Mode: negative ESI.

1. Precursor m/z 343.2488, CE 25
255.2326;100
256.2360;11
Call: Ion C19H35O5-, likely [M-H]- of C19H36O5; structure open. (p = 0.97).
Structure candidates for C19H36O5 [M-H]-, most likely first: 2-hexadecanoyloxy-3-hydroxypropanoic acid, CCCCCCCCCCCCCCCC(=O)OC(CO)C(=O)O 19% | 2,3-dihydroxypropanoyl hexadecanoate, CCCCCCCCCCCCCCCC(=O)OC(=O)C(O)CO 6% | 3-hexadecanoyloxy-2-hydroxypropanoic acid, CCCCCCCCCCCCCCCC(=O)OCC(O)C(=O)O (in silico) 3% | other 72%

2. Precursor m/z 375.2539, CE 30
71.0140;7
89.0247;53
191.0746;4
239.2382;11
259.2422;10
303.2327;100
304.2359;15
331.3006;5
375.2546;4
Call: Peaks explained: 303.2327 C20H31O2-, 239.2382 C16H31O-, 89.0247 C3H5O3-. Ion formula C23H35O4-; adduct and structure open. (p = 0.99).

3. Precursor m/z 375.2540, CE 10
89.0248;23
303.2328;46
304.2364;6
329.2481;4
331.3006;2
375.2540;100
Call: Fragments: 329.2481 C22H33O2-, 303.2328 C20H31O2-, 89.0248 C3H5O3-. Ion formula C23H35O4-; adduct and structure open. (p = 0.99).

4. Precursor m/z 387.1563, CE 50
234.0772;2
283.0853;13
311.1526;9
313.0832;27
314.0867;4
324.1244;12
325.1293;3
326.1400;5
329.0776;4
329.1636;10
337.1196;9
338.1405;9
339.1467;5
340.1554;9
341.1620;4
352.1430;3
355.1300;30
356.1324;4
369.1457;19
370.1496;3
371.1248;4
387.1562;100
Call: Peaks explained: 369.1457 C20H21N2O5-, 355.1300 C19H19N2O5-, 337.1196 C19H17N2O4-, 326.1400 C19H20NO4-, 324.1244 C19H18NO4-, 313.0832 C16H13N2O5-. Ion C20H23N2O6-, likely [M-H]- of C20H24N2O6; structure open. (p = 0.78).

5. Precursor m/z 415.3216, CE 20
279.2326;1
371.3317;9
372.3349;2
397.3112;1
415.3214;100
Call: Fragment formulas: 397.3112 C27H41O2-, 371.3317 C26H43O-, 279.2326 C18H31O2-. Ion C27H43O3-, likely [M-H]- of C27H44O3; structure open. (p = 0.98).
Structure candidates for C27H44O3 [M-H]-, most likely first: CC(C)CCCC(C)C1CCC2C(CC(=O)O)C(C3(C)CCC=CC3=O)CCC12C 16% | CC(CCCC(=CO)C(=O)O)C1CCC2C3CCC4CCCCC4(C)C3CCC12C 8% | 7alpha,27-dihydroxycholestenone, C=C(CCCC(C)C1CCC2C3C(O)CC4CCCCC4(C)C3CCC12C)C(=O)O 8% | CC(C(=O)O)=C(O)CCC(C)C1CCC2C3CCC4CCCCC4(C)C3CCC12C 6% | (5alpha)-3-oxocholestan-26-oic acid, CC(CCCC(C)C1CCC2C3CCC4CC(=O)CCC4(C)C3CCC12C)C(=O)O 4% | other 58%

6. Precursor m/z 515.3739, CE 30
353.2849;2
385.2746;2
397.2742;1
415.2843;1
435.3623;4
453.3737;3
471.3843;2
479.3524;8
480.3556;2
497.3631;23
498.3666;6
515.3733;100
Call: Peaks explained: 497.3631 C32H49O4-, 479.3524 C32H47O3-, 453.3737 C31H49O2-, 435.3623 C31H47O-. Ion C32H51O5-, likely [M-H]- of C32H52O5; structure open. (p = 0.98).
Structure candidates for C32H52O5 [M-H]-, most likely first: CCCCCC(O)C=CC(CCc1ccccc1)=C(CCC(CCC(=O)O)CCC(C)C)CC(O)CO (in silico) 13% | other 87%

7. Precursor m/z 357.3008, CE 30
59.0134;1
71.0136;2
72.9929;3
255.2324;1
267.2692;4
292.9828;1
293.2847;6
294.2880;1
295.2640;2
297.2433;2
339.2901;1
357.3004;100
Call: Peaks explained: 293.2847 C20H37O-, 267.2692 C18H35O-, 72.9929 C2HO3-, 71.0136 C3H3O2-. Ion C21H41O4-, likely [M-H]- of C21H42O4; structure open. (p = 0.98).
Structure candidates for C21H42O4 [M-H]-, most likely first: CCCCCCCCCCCCCCCCCC(O)CC(O)C(=O)O (in silico) 15% | other 85%

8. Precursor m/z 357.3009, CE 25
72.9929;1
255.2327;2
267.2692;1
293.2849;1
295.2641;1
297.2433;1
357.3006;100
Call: Fragments: 297.2433 C18H33O3-, 293.2849 C20H37O-, 255.2327 C16H31O2-. Ion C21H41O4-, likely [M-H]- of C21H42O4; structure open. (p = 0.97).
Structure candidates for C21H42O4 [M-H]-, most likely first: CCCCCCCCCCCCCCCCCC(O)CC(O)C(=O)O (in silico) 15% | other 85%

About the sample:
Source given for the study: Homo sapiens
Dataset: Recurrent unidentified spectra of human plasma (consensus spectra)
